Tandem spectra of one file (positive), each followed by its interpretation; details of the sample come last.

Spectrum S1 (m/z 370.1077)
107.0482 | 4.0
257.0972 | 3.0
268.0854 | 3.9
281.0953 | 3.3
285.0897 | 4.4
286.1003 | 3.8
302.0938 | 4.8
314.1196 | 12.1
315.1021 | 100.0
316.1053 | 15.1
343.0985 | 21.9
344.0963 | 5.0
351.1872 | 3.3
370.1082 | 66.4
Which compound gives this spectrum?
No annotation. Retention time: 5.2 min.

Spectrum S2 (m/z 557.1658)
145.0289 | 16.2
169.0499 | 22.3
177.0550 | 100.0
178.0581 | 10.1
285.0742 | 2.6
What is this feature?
Composition C28H29O12+; not identified further. Class: Cinnamic acids and derivatives. Confidence 0.91. Retention time: 5.6 min.
Fragment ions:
- m/z 145.0289 C9H5O2+
- m/z 169.0499 C8H9O4+
- m/z 177.0550 C10H9O3+

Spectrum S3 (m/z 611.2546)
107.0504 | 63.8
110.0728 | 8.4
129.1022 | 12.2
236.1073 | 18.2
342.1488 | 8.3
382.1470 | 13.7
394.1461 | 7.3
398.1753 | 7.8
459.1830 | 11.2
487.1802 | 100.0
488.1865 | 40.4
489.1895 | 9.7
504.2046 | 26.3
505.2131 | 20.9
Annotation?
Not annotated. Retention time: 4.6 min.

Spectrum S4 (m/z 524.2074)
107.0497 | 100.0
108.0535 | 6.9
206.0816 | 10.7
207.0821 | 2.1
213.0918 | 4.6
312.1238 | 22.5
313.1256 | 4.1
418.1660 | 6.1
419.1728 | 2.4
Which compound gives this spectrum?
No confident match or formula. Retention time: 5.4 min.

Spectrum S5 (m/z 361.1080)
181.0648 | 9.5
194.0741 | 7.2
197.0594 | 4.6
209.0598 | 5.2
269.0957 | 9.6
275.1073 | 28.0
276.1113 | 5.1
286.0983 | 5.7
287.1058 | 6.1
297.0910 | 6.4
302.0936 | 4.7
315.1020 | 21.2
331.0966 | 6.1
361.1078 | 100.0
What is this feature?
Ion C22H17O5+, likely [M+H]+ of C22H16O5; structure open. Class: Neoflavonoids. Confidence 0.97. Retention time: 4.7 min.
Fragment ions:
- m/z 181.0648 C13H9O+ loss of C9H8O4
- m/z 194.0741 C14H10O+•
- m/z 209.0598 C14H9O2+ loss of C8H8O3
- m/z 275.1073 C19H15O2+ loss of C3H2O3
- m/z 315.1020 C21H15O3+ loss of CH2O2
- m/z 331.0966 C21H15O4+ loss of CH2O
- m/z 361.1078 precursor

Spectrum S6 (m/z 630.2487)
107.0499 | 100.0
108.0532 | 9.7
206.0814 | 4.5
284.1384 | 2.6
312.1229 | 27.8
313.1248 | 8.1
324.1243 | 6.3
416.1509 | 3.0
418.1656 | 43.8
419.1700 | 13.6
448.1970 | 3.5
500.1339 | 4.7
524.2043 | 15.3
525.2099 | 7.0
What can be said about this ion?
No confident match or formula. Retention time: 5.4 min.

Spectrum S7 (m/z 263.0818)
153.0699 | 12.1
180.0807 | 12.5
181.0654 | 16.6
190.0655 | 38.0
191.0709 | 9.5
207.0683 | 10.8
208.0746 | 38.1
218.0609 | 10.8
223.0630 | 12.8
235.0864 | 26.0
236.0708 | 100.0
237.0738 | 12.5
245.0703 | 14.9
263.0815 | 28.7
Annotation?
Ion C16H11N2O2+, likely [M+H]+ of C16H10N2O2; structure open. Confidence 0.91. Retention time: 5.2 min.
Fragment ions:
- m/z 153.0699 C12H9+ loss of C4H2N2O2
- m/z 180.0807 C13H10N+ loss of C3HNO2
- m/z 181.0654 C13H9O+ loss of C3H2N2O
- m/z 190.0655 C14H8N+ loss of C2H3NO2
- m/z 207.0683 C14H9NO+•
- m/z 218.0609 C15H8NO+ loss of CH3NO
- m/z 223.0630 C14H9NO2+•
- m/z 236.0708 C15H10NO2+ loss of HCN
- m/z 263.0815 precursor
Candidates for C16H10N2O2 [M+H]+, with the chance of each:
- 2,3-bis(4-hydroxyphenyl)but-2-enedinitrile, N#CC(=C(C#N)c1ccc(O)cc1)c1ccc(O)cc1 (0.07)
- N#CCc1ccc2c(c1N)C(=O)c1ccccc1C2=O (in silico) (0.07)
- 2,3-bis(4-hydroxyphenyl)-3-isocyanoprop-2-enenitrile, [C-]#[N+]C(=C(C#N)c1ccc(O)cc1)c1ccc(O)cc1 (0.04)
- 1,4-dihydronaphtho[2,3-h]cinnoline-7,12-dione, O=C1c2ccccc2C(=O)c2c1ccc1c2NN=CC1 (0.04)
- something else (0.78)

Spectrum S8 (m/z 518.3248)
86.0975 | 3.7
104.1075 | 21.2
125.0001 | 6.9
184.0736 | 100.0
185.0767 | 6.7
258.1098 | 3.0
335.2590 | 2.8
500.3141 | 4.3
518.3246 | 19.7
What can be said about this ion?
Level 3: LPC 18:3 | C26H48NO7P | [M+H]+. Retention time: 6.5 min.
Fragment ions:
- m/z 104.1075 C5H14NO+
- m/z 125.0001 C2H6O4P+
- m/z 184.0736 C5H15NO4P+
- m/z 500.3141 C26H47NO6P+ loss of H2O
- m/z 518.3246 precursor

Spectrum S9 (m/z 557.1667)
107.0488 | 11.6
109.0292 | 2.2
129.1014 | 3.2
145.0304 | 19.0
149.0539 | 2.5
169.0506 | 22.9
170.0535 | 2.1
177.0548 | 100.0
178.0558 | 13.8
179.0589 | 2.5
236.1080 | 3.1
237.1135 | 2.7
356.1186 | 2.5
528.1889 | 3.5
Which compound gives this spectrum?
Composition C28H29O12+; not identified further. Class: Cinnamic acids and derivatives. Confidence 0.91. Retention time: 5.2 min.
Fragment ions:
- m/z 107.0488 C7H7O+
- m/z 169.0506 C8H9O4+
- m/z 177.0548 C10H9O3+

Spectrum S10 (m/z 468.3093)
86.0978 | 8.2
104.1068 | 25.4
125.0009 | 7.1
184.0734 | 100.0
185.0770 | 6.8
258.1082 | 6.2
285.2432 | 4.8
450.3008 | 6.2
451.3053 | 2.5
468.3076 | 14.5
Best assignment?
lysophosphatidylcholine; LPC 14:0; C22H46NO7P; [M+H]+. Retention time: 6.4 min.
Fragment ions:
- m/z 104.1068 C5H14NO+
- m/z 125.0009 C2H6O4P+
- m/z 184.0734 C5H15NO4P+
- m/z 285.2432 C17H33O3+ loss of C5H14NO4P
- m/z 450.3008 C22H45NO6P+ loss of H2O
- m/z 468.3076 precursor

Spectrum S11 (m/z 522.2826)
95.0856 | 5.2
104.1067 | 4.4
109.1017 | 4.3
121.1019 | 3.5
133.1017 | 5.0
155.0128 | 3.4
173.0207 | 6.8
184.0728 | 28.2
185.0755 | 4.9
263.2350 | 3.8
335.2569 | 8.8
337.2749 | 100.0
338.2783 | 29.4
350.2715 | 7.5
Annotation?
Composition C24H45NO9P+; not identified further. Class: Glycerophospholipids. Confidence 0.99. Retention time: 6.6 min.
Fragment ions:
- m/z 95.0856 C7H11+
- m/z 104.1067 C5H14NO+
- m/z 109.1017 C8H13+
- m/z 133.1017 C10H13+
- m/z 173.0207 C3H10O6P+
- m/z 184.0728 C9H12O4+•
- m/z 337.2749 C21H37O3+ loss of C3H8NO6P

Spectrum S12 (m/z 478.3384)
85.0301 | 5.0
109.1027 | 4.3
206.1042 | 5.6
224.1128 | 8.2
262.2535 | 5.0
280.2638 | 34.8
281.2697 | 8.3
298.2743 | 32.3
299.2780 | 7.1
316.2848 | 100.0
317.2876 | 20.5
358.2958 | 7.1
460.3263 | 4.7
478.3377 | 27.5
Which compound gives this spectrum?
Ion C24H48NO8+, likely [M+H]+ of C24H47NO8; structure open. Confidence 0.96. Retention time: 5.8 min.
Fragment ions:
- m/z 224.1128 C8H18NO6+
- m/z 262.2535 C18H32N+
- m/z 280.2638 C18H34NO+ loss of C6H14O7
- m/z 298.2743 C18H36NO2+ loss of C6H12O6
- m/z 316.2848 C18H38NO3+ loss of C6H10O5
- m/z 358.2958 C20H40NO4+ loss of C4H8O4
- m/z 478.3377 precursor

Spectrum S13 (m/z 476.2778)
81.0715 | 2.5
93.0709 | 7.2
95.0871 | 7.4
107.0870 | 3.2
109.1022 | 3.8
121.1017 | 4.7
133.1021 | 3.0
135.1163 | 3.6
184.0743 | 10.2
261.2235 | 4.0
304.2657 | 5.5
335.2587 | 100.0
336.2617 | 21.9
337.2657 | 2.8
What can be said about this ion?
Composition C23H43NO7P+; not identified further. Class: Glycerophospholipids. Confidence 1.00. Retention time: 6.4 min.
Fragment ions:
- m/z 93.0709 C7H9+
- m/z 121.1017 C9H13+
- m/z 184.0743 C5H15NO4P+
- m/z 335.2587 C21H35O3+ loss of C2H8NO4P

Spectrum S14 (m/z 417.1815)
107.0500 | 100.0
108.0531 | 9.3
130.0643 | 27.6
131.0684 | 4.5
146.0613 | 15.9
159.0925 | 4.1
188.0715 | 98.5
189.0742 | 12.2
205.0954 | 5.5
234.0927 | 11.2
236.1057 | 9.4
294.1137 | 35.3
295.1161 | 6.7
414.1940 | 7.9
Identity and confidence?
Ion C25H25N2O4+, likely [M+H]+ of C25H24N2O4; structure open. Confidence 0.99. Retention time: 4.2 min.
Fragment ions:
- m/z 107.0500 C7H7O+
- m/z 146.0613 C9H8NO+
- m/z 159.0925 C10H11N2+
- m/z 188.0715 C11H10NO2+
- m/z 234.0927 C16H12NO+ loss of C9H13NO3
- m/z 294.1137 C18H16NO3+ loss of C7H9NO

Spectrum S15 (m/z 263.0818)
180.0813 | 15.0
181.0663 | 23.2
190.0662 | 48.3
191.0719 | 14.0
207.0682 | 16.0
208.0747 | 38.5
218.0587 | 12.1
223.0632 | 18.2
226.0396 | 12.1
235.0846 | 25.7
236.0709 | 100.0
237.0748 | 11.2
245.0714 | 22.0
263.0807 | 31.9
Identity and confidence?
Ion C16H11N2O2+, likely [M+H]+ of C16H10N2O2; structure open. Confidence 0.91. Retention time: 5.2 min.
Fragment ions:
- m/z 180.0813 C13H10N+ loss of C3HNO2
- m/z 181.0663 C13H9O+ loss of C3H2N2O
- m/z 190.0662 C14H8N+ loss of C2H3NO2
- m/z 207.0682 C14H9NO+•
- m/z 223.0632 C14H9NO2+•
- m/z 236.0709 C15H10NO2+ loss of HCN
- m/z 245.0714 C16H9N2O+ loss of H2O
- m/z 263.0807 precursor
Candidates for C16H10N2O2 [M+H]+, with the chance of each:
- 2,3-bis(4-hydroxyphenyl)but-2-enedinitrile, N#CC(=C(C#N)c1ccc(O)cc1)c1ccc(O)cc1 (0.07)
- N#CCc1ccc2c(c1N)C(=O)c1ccccc1C2=O (in silico) (0.07)
- 2,3-bis(4-hydroxyphenyl)-3-isocyanoprop-2-enenitrile, [C-]#[N+]C(=C(C#N)c1ccc(O)cc1)c1ccc(O)cc1 (0.04)
- 1,4-dihydronaphtho[2,3-h]cinnoline-7,12-dione, O=C1c2ccccc2C(=O)c2c1ccc1c2NN=CC1 (0.04)
- something else (0.78)

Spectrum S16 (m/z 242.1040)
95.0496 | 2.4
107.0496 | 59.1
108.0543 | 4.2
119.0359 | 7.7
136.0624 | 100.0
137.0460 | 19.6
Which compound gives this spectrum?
Ion C12H12N5O+, likely [M+H]+ of C12H11N5O; structure open. Class: Imidazopyrimidines. Confidence 0.97. Retention time: 1.4 min.
Fragment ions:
- m/z 107.0496 C7H7O+ loss of C5H5N5
- m/z 119.0359 C5H3N4+ loss of C7H9NO
- m/z 136.0624 C5H6N5+ loss of C7H6O
- m/z 137.0460 C5H5N4O+ loss of C7H7N

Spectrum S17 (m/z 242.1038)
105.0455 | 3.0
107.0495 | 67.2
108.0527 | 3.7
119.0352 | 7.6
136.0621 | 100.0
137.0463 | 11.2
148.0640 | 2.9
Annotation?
Ion C12H12N5O+, likely [M+H]+ of C12H11N5O; structure open. Class: Imidazopyrimidines. Confidence 0.97. Retention time: 1.4 min.
Fragment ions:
- m/z 107.0495 C7H7O+ loss of C5H5N5
- m/z 119.0352 C5H3N4+ loss of C7H9NO
- m/z 136.0621 C5H6N5+ loss of C7H6O
- m/z 137.0463 C5H5N4O+ loss of C7H7N

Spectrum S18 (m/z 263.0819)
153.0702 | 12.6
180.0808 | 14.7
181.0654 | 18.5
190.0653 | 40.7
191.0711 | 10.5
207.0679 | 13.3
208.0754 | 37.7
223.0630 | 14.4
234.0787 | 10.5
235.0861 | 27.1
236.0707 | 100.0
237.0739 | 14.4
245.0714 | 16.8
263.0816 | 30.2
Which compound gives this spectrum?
Ion C16H11N2O2+, likely [M+H]+ of C16H10N2O2; structure open. Confidence 0.91. Retention time: 5.3 min.
Fragment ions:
- m/z 153.0702 C12H9+ loss of C4H2N2O2
- m/z 180.0808 C13H10N+ loss of C3HNO2
- m/z 181.0654 C13H9O+ loss of C3H2N2O
- m/z 190.0653 C14H8N+ loss of C2H3NO2
- m/z 207.0679 C14H9NO+•
- m/z 223.0630 C14H9NO2+•
- m/z 234.0787 C15H10N2O+•
- m/z 236.0707 C15H10NO2+ loss of HCN
- m/z 245.0714 C16H9N2O+ loss of H2O
- m/z 263.0816 precursor
Candidates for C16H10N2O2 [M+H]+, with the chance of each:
- 2,3-bis(4-hydroxyphenyl)but-2-enedinitrile, N#CC(=C(C#N)c1ccc(O)cc1)c1ccc(O)cc1 (0.07)
- N#CCc1ccc2c(c1N)C(=O)c1ccccc1C2=O (in silico) (0.07)
- 2,3-bis(4-hydroxyphenyl)-3-isocyanoprop-2-enenitrile, [C-]#[N+]C(=C(C#N)c1ccc(O)cc1)c1ccc(O)cc1 (0.04)
- 1,4-dihydronaphtho[2,3-h]cinnoline-7,12-dione, O=C1c2ccccc2C(=O)c2c1ccc1c2NN=CC1 (0.04)
- something else (0.78)

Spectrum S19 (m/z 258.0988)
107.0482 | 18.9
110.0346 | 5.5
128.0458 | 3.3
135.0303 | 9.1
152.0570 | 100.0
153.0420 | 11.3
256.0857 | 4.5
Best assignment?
Ion C12H12N5O2+, likely [M+H]+ of C12H11N5O2; structure open. Class: Imidazopyrimidines. Confidence 0.95. Retention time: 0.8 min.
Fragment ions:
- m/z 107.0482 C5H5N3+•
- m/z 110.0346 C4H4N3O+ loss of C8H8N2O
- m/z 135.0303 C5H3N4O+ loss of C7H9NO
- m/z 152.0570 C5H6N5O+ loss of C7H6O
- m/z 153.0420 C5H5N4O2+ loss of C7H7N
Candidates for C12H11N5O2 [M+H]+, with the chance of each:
- 2-[(4-hydroxyphenyl)methylamino]-1,7-dihydropurin-6-one, O=c1[nH]c(NCc2ccc(O)cc2)nc2nc[nH]c12 (0.41)
- something else (0.59)

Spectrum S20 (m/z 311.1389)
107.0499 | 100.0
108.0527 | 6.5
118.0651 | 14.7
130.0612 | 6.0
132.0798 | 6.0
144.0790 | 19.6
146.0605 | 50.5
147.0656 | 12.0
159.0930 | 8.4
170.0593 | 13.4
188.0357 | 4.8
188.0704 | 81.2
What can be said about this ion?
Ion C18H19N2O3+, likely [M+H]+ of C18H18N2O3; structure open. Confidence 0.99. Retention time: 4.0 min.
Fragment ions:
- m/z 107.0499 C7H7O+
- m/z 118.0651 C8H8N+ loss of C10H11NO3
- m/z 146.0605 C9H8NO+ loss of C9H11NO2
- m/z 159.0930 C10H11N2+ loss of C8H8O3
- m/z 188.0357 C10H6NO3+ loss of C8H13N
- m/z 188.0704 C11H10NO2+ loss of C7H9NO
Candidates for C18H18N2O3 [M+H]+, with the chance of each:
- O=C(O)C(Cc1c[nH]c2ccccc12)NCc1ccc(O)cc1 (0.30)
- something else (0.70)

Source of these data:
Source given for the study: food metagenome
Acquired on: maXis
Method: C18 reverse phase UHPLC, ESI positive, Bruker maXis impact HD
Food category: food_source_plant
Material: Bamboo_shoots_cooked_fat_added_in_cooking
Extract: ethanol-water (19:1)
Setting: solid material, frozen
Title: GFOP - Food - Beverage - Data set 1
